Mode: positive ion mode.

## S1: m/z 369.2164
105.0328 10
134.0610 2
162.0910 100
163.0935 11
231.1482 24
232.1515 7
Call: Ion C22H29N2O3+, likely [M+H]+ of C22H28N2O3; structure open. (p = 0.98). Elutes at 216 s.
Peak formulas, by exact mass: 105.0328 C7H5O+ | 162.0910 C10H12NO+ | 231.1482 C14H19N2O+

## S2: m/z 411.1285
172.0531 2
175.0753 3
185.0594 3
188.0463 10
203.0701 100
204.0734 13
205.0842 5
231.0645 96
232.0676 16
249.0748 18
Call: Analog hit: Tinnevellin glucoside | COc1cc(OC2OC(CO)C(O)C(O)C2O)cc2cc(C)c(C(C)=O)c(O)c12 | [M+H]+ | delta +1.9793 | +O -CH2. Formula C19H22O10, [M+H]+. The link is tentative. Elutes at 217 s.
Peak formulas, by exact mass: 175.0753 C11H11O2+ | 203.0701 C12H11O3+ | 231.0645 C13H11O4+ | 249.0748 C13H13O5+

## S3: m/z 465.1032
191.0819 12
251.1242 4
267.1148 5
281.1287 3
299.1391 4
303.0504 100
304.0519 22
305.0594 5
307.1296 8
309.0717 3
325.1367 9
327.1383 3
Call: Composition C21H21O12+; not identified further. (p = 1.00). Elutes at 229 s.
Peak formulas, by exact mass: 303.0504 C15H11O7+

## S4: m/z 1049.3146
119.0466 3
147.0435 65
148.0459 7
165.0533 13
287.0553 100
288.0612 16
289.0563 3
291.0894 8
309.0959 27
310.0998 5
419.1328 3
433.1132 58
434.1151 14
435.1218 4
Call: Composition C48H57O26+; not identified further. (p = 0.99). Elutes at 232 s.
Peak formulas, by exact mass: 147.0435 C9H7O2+ | 165.0533 C9H9O3+ | 287.0553 C15H11O6+ | 309.0959 C15H17O7+ | 433.1132 C21H21O10+ | 435.1218 C28H19O5+

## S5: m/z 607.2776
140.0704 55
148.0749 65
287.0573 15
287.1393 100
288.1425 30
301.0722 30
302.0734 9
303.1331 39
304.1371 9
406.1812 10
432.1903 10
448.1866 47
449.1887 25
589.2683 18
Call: Ion C32H39N4O8+, likely [M+H]+ of C32H38N4O8; structure open. (p = 0.91). Elutes at 239 s.
Peak formulas, by exact mass: 140.0704 C7H10NO2+ | 148.0749 C9H10NO+ | 287.1393 C16H19N2O3+ | 301.0722 C17H9N4O2+ | 303.1331 C16H19N2O4+ | 432.1903 C25H26N3O4+ | 448.1866 C25H26N3O5+

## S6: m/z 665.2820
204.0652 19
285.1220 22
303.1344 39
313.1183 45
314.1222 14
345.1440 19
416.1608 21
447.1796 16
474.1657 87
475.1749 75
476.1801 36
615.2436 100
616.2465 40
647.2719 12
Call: Ion C34H41N4O10+, likely [M+H]+ of C34H40N4O10; structure open. (p = 0.92). Elutes at 256 s.
Peak formulas, by exact mass: 204.0652 C11H10NO3+ | 285.1220 C16H17N2O3+ | 303.1344 C16H19N2O4+ | 313.1183 C17H17N2O4+ | 345.1440 C18H21N2O5+ | 416.1608 C24H22N3O4+ | 447.1796 C27H27O6+ | 474.1657 C26H24N3O6+ | 475.1749 C28H27O7+ | 615.2436 C33H35N4O8+ (loss of CH6O2) | 647.2719 C34H39N4O9+ (loss of H2O)

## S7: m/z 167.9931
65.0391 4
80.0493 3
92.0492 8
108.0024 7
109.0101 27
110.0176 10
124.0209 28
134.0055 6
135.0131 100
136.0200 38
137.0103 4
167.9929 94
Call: Putatively 2-Mercaptobenzothiazole (C7H5NS2, [M+H]+): c12ccccc1sc(=S)[nH]2 A positional isomer or stereoisomer could give the same spectrum. Elutes at 268 s.
Peak formulas, by exact mass: 65.0391 C5H5+ | 92.0492 C6H6N+ (loss of CS2) | 109.0101 C6H5S+ (loss of CHNS) | 110.0176 C6H6S+• | 124.0209 C6H6NS+ (loss of CS) | 134.0055 C7H4NS+ (loss of H2S) | 135.0131 C7H5NS+• | 167.9929 precursor

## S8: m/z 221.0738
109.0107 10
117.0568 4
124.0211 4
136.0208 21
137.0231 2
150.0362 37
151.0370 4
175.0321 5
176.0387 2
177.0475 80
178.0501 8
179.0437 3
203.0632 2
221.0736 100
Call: Level 2: 2-(4-Morpholinyl)benzothiazole | C11H12N2OS | [M+H]+ | c1ccc2sc(N3CCOCC3)nc2c1 No standard was run, so an isomer is possible. Elutes at 279 s.
Peak formulas, by exact mass: 124.0211 C6H6NS+ (loss of C5H7NO) | 136.0208 C7H6NS+ (*c1nc2ccccc2s1) | 150.0362 C8H8NS+ (loss of C3H5NO) | 175.0321 C9H7N2S+ (loss of C2H6O) | 177.0475 C9H9N2S+ (loss of C2H4O) | 203.0632 C11H11N2S+ (loss of H2O) | 221.0736 precursor

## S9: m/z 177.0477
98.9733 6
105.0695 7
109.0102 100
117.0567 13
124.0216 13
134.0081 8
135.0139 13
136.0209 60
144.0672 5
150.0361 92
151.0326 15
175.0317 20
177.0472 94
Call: Composition C9H9N2S+; not identified further. Possibly formed in the source. (p = 0.93). Elutes at 281 s.
Peak formulas, by exact mass: 105.0695 C8H9+ (loss of CN2S) | 109.0102 C6H5S+ (loss of C3H4N2) | 117.0567 C8H7N+• | 124.0216 C6H6NS+ (loss of C3H3N) | 135.0139 C7H5NS+• | 136.0209 C7H6NS+ (loss of C2H3N) | 150.0361 C8H8NS+ (loss of HCN) | 151.0326 C7H7N2S+ (loss of C2H2) | 177.0472 precursor

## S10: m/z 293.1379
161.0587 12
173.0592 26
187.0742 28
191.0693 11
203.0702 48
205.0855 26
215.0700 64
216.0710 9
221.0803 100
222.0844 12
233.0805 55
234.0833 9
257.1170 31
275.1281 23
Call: Composition C16H21O5+; not identified further. (p = 1.00). Elutes at 287 s.
Possible structures for C16H20O5 [M+H]+ (probability): 15% Coriandrone B, COc1cc2c(c3c1CC(O)C(C)(C)O3)C(=O)OC(C)C2 | 7% C=C(C)C(O)Cc1c(OC)cc2c(c1O)C(=O)OC(C)C2 | 5% COc1cc2c(c(O)c1CC1OC1(C)C)C(=O)OC(C)C2 (in silico) | 5% Coriandrone A, COc1cc2c(c3c1CC(C(C)(C)O)O3)C(=O)OC(C)C2 | 68% other
Peak formulas, by exact mass: 161.0587 C10H9O2+ | 173.0592 C11H9O2+ | 187.0742 C12H11O2+ | 191.0693 C11H11O3+ | 203.0702 C12H11O3+ (loss of C4H10O2) | 205.0855 C12H13O3+ (loss of C4H8O2) | 215.0700 C13H11O3+ (loss of C3H10O2) | 221.0803 C12H13O4+ (loss of C4H8O) | 233.0805 C13H13O4+ (loss of C3H8O) | 257.1170 C16H17O3+ (loss of 2 H2O) | 275.1281 C16H19O4+ (loss of H2O)

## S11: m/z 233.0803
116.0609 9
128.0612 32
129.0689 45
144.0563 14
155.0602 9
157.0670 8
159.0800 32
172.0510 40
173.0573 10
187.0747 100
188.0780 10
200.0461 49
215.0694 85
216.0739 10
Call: Composition C13H13O4+; not identified further. (p = 1.00) Possibly an in-source product of S10. Elutes at 291 s.
Peak formulas, by exact mass: 128.0612 C10H8+• | 129.0689 C10H9+ | 144.0563 C10H8O+• | 159.0800 C11H11O+ (loss of C2H2O3) | 172.0510 C11H8O2+• | 187.0747 C12H11O2+ (loss of CH2O2) | 200.0461 C12H8O3+• | 215.0694 C13H11O3+ (loss of H2O)

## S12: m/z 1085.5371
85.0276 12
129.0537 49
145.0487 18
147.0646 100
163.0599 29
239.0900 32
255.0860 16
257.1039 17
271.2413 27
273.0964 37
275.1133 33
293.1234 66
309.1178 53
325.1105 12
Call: Neutral formula C50H84O25 ([M+H]+); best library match Capsianoside ii, SMILES C1(O)C(OC2C(O)C(C)OC(OCC(C)=CCCC(C)=CCCC(C)=CCCC(C)(C=C)OC3OC(CO)C(O)C(O)C3OC3OC(CO)C(O)C(O)C3O)C2O)OC(COC2OC(C)C(O)C(O)C2O)C(O)C1O. A positional isomer or stereoisomer could give the same spectrum. Elutes at 300 s.
Peak formulas, by exact mass: 85.0276 C4H5O2+ | 129.0537 C6H9O3+ | 145.0487 C6H9O4+ | 147.0646 C6H11O4+ | 163.0599 C6H11O5+ | 239.0900 C12H15O5+ | 255.0860 C12H15O6+ | 271.2413 C20H31+ | 273.0964 C12H17O7+ | 275.1133 C12H19O7+ | 293.1234 C12H21O8+ | 309.1178 C12H21O9+

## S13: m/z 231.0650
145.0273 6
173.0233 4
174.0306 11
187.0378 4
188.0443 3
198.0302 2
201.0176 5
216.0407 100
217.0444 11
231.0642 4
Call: Ion C13H11O4+, likely [M+H]+ of C13H10O4; structure open. (p = 0.99). Elutes at 310 s.
Possible structures for C13H10O4 [M+H]+ (probability): 9% 1-(4-methoxyfuro[2,3-f][1]benzofuran-8-yl)ethanone, COc1c2ccoc2c(C(C)=O)c2ccoc12 | 8% Coriandrin, COc1c2ccoc2cc2cc(C)oc(=O)c12 | 5% Visnagin, COc1c2ccoc2cc2oc(C)cc(=O)c12 | 78% other
Peak formulas, by exact mass: 145.0273 C9H5O2+ (loss of C4H6O2) | 174.0306 C10H6O3+• | 187.0378 C11H7O3+ (loss of C2H4O) | 216.0407 C12H8O4+• | 231.0642 precursor

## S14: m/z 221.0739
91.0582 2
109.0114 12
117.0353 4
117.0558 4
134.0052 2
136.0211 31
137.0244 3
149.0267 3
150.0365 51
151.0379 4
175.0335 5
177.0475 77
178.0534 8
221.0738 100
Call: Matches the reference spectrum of 2-(4-Morpholinyl)benzothiazole. Formula C11H12N2OS, ion [M+H]+, structure n1c(N2CCOCC2)sc2ccccc12. Elutes at 313 s.
Peak formulas, by exact mass: 109.0114 C6H5S+ | 134.0052 C7H4NS+ (*c1nc2ccccc2s1) | 136.0211 C7H6NS+ (*c1nc2ccccc2s1) | 150.0365 C8H8NS+ (loss of C3H5NO) | 177.0475 C9H9N2S+ (loss of C2H4O) | 221.0738 precursor

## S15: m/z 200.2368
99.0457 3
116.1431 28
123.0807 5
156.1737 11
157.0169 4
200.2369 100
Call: Composition C13H30N+; not identified further. (p = 0.91). Elutes at 315 s.
Peak formulas, by exact mass: 116.1431 C7H18N+ (loss of C6H12) | 156.1737 C10H22N+ (loss of C3H8) | 200.2369 precursor

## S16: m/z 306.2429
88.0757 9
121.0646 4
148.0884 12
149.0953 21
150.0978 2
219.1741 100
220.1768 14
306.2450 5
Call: Composition C19H32NO2+; not identified further. Class: Benzene and substituted derivatives. (p = 1.00). Elutes at 325 s.
Peak formulas, by exact mass: 88.0757 C4H10NO+ | 148.0884 C10H12O+• | 149.0953 C10H13O+ | 219.1741 C15H23O+ (loss of C4H9NO) | 306.2450 precursor

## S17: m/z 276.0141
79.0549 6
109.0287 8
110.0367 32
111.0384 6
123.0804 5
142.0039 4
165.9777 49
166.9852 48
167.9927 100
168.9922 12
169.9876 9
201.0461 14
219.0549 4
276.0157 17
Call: Ion C13H10NO2S2+, likely [M+H]+ of C13H9NO2S2; structure open. (p = 0.94). Elutes at 330 s.
Possible structures for C13H9NO2S2 [M+H]+ (probability): 20% 2-(1,3-benzothiazol-2-ylsulfanyl)benzene-1,4-diol, Oc1ccc(O)c(Sc2nc3ccccc3s2)c1 | 13% 4-(1,3-benzothiazol-2-ylsulfanyl)benzene-1,3-diol, Oc1ccc(Sc2nc3ccccc3s2)c(O)c1 | 4% Oc1ccc(Sc2nc3ccccc3s2)cc1O (in silico) | 63% other
Peak formulas, by exact mass: 109.0287 C6H5O2+ | 110.0367 C6H6O2+• | 165.9777 C7H4NS2+ | 166.9852 C7H5NS2+• | 167.9927 C7H6NS2+ | 276.0157 precursor

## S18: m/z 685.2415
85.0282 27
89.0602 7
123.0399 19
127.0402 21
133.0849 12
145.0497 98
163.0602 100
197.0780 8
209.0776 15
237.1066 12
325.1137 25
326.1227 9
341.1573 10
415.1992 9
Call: Composition C24H45O22+; not identified further. (p = 0.97). Elutes at 334 s.
Peak formulas, by exact mass: 85.0282 C4H5O2+ | 89.0602 C4H9O2+ | 133.0849 C6H13O3+ | 145.0497 C6H9O4+ | 163.0602 C6H11O5+ | 325.1137 C12H21O10+ | 341.1573 C17H25O7+

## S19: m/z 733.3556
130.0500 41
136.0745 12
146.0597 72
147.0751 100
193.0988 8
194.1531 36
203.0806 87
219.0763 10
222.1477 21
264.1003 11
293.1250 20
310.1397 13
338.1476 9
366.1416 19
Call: Formula C37H43F3N10O3 ([M+H]+), rings plus double bonds: 20. No structure assigned. Elutes at 341 s.
Peak formulas, by exact mass: 130.0500 C5H8NO3+ | 146.0597 C9H8NO+ | 193.0988 C7H14FN2O3+ | 194.1531 C12H20NO+

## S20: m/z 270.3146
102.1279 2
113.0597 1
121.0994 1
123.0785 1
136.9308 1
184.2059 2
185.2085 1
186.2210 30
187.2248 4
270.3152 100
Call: Composition C18H40N+; not identified further. Possibly formed in the source. (p = 1.00). Elutes at 404 s.
Peak formulas, by exact mass: 102.1279 C6H16N+ | 184.2059 C12H26N+ (loss of C6H14) | 186.2210 C12H28N+ (loss of C6H12) | 270.3152 precursor

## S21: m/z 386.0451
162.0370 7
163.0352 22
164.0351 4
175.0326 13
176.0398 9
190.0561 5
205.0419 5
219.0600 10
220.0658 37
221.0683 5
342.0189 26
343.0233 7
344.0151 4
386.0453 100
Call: Ion C18H16N3OS3+, likely [M+H]+ of C18H15N3OS3; structure open. (p = 0.97). Elutes at 413 s.
Possible structures for C18H15N3OS3 [M+H]+ (probability): 11% c1ccc2sc(Sc3ccc4nc(N5CCOCC5)sc4c3)nc2c1 (in silico) | 3% c1ccc2sc(Sc3cc4c(N5CCOCC5)nccc4s3)nc2c1 (in silico) | 86% other
Peak formulas, by exact mass: 162.0370 C9H8NS+ | 175.0326 C9H7N2S+ | 176.0398 C9H8N2S+• | 190.0561 C10H10N2S+• | 205.0419 C10H9N2OS+ | 220.0658 C11H12N2OS+• | 342.0189 C16H12N3S3+ (loss of C2H4O) | 386.0453 precursor

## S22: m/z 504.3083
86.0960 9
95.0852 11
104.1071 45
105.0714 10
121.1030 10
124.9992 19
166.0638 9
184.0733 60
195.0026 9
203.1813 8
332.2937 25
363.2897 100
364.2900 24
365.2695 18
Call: Composition C25H47NO7P+; not identified further. (p = 0.99). Elutes at 420 s.
Peak formulas, by exact mass: 86.0960 C5H12N+ | 95.0852 C7H11+ | 104.1071 C5H14NO+ | 124.9992 C2H6O4P+ | 166.0638 C12H8N+ | 184.0733 C5H15NO4P+ | 332.2937 C22H38NO+ | 363.2897 C23H39O3+ | 365.2695 C22H37O4+

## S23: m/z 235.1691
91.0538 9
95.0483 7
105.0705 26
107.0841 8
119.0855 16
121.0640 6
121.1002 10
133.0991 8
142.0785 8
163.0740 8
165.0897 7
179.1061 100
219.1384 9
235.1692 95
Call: Composition C15H23O2+; not identified further. (p = 1.00). Elutes at 420 s.
Peak formulas, by exact mass: 91.0538 C7H7+ | 95.0483 C6H7O+ | 105.0705 C8H9+ | 119.0855 C9H11+ | 121.0640 C8H9O+ | 121.1002 C9H13+ | 179.1061 C11H15O2+ (loss of C4H8) | 219.1384 C14H19O2+ (loss of CH4) | 235.1692 precursor

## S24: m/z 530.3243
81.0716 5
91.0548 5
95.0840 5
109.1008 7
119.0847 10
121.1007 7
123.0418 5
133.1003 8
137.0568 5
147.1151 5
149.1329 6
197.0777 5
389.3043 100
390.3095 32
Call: lysophosphatidylethanolamine; LPE 22:4; C27H48NO7P; [M+H]+. Elutes at 430 s.
Peak formulas, by exact mass: 91.0548 C7H7+ | 109.1008 C8H13+ | 119.0847 C9H11+ | 121.1007 C9H13+ | 133.1003 C10H13+ | 149.1329 C11H17+ | 389.3043 C25H41O3+

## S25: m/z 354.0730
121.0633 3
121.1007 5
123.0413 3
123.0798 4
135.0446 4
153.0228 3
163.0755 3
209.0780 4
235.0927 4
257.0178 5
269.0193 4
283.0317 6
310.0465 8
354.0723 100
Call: C15H14F2N3O3S+ fits the precursor and fragments; [M+H]+ of C15H13F2N3O3S. Structure not assigned. Elutes at 436 s.
Peak formulas, by exact mass: 121.0633 C6H7N3+• | 121.1007 C9H13+ | 123.0798 C8H11O+ | 235.0927 C14H13F2O+ | 269.0193 C11H7F2N2O2S+ (loss of C4H7NO) | 283.0317 C15H8FN2OS+ (loss of H6FNO2) | 354.0723 precursor

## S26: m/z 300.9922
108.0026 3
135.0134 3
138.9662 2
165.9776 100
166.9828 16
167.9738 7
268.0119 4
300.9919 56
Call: Ion C14H9N2S3+, likely [M+H]+ of C14H8N2S3; structure open. (p = 0.96). Elutes at 439 s.
Possible structures for C14H8N2S3 [M+H]+ (probability): 31% 2-(1,3-benzothiazol-2-ylsulfanyl)-1,3-benzothiazole, c1ccc2sc(Sc3nc4ccccc4s3)nc2c1 | 6% 1-isothiocyanato-4-(4-isothiocyanatophenyl)sulfanylbenzene, S=C=Nc1ccc(Sc2ccc(N=C=S)cc2)cc1 | 63% other
Peak formulas, by exact mass: 165.9776 C7H4NS2+ | 300.9919 precursor

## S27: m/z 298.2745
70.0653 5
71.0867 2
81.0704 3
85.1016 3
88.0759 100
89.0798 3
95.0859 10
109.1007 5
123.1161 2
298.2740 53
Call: Ion C18H36NO2+, likely [M+H]+ of C18H35NO2; structure open. (p = 0.85). Elutes at 490 s.
Possible structures for C18H35NO2 [M+H]+ (probability): 36% 1-morpholin-4-yltetradecan-1-one, CCCCCCCCCCCCCC(=O)N1CCOCC1 | 64% other
Peak formulas, by exact mass: 70.0653 C4H8N+ | 88.0759 C4H10NO+ | 95.0859 C7H11+ | 109.1007 C8H13+ | 298.2740 precursor

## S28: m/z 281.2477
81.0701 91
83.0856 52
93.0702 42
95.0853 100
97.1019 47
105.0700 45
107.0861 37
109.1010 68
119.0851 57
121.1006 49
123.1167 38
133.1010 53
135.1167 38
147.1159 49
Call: Composition C18H33O2+; not identified further. (p = 1.00). Elutes at 511 s.
Peak formulas, by exact mass: 81.0701 C6H9+ | 83.0856 C6H11+ | 93.0702 C7H9+ | 95.0853 C7H11+ | 97.1019 C7H13+ | 105.0700 C8H9+ | 107.0861 C8H11+ | 109.1010 C8H13+ | 119.0851 C9H11+ | 121.1006 C9H13+ | 123.1167 C9H15+ | 133.1010 C10H13+ | 135.1167 C10H15+ | 147.1159 C11H15+

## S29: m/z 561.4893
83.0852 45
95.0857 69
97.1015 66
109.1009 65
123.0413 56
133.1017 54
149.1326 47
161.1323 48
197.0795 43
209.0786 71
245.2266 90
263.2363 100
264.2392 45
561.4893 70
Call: Composition C36H65O4+; not identified further. Class: Fatty Acyls. (p = 1.00). Elutes at 511 s.
Peak formulas, by exact mass: 83.0852 C6H11+ | 95.0857 C7H11+ | 97.1015 C7H13+ | 109.1009 C8H13+ | 133.1017 C10H13+ | 149.1326 C11H17+ | 161.1323 C12H17+ | 197.0795 C10H13O4+ | 245.2266 C18H29+ | 263.2363 C18H31O+ | 561.4893 precursor

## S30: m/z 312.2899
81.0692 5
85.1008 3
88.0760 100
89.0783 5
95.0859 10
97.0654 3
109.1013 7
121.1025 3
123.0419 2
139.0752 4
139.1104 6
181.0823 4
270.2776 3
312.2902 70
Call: Composition C19H38NO2+; not identified further. (p = 1.00). Elutes at 512 s.
Peak formulas, by exact mass: 81.0692 C6H9+ | 88.0760 C4H10NO+ | 95.0859 C7H11+ | 109.1013 C8H13+ | 312.2902 precursor

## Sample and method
Source given for the study: food metagenome
Mass spectrometer: maXis
Method: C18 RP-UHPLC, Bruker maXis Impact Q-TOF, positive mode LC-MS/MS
Extract: ethanol
Material: food and beverage
Study: Global Foodomics dataset 3500
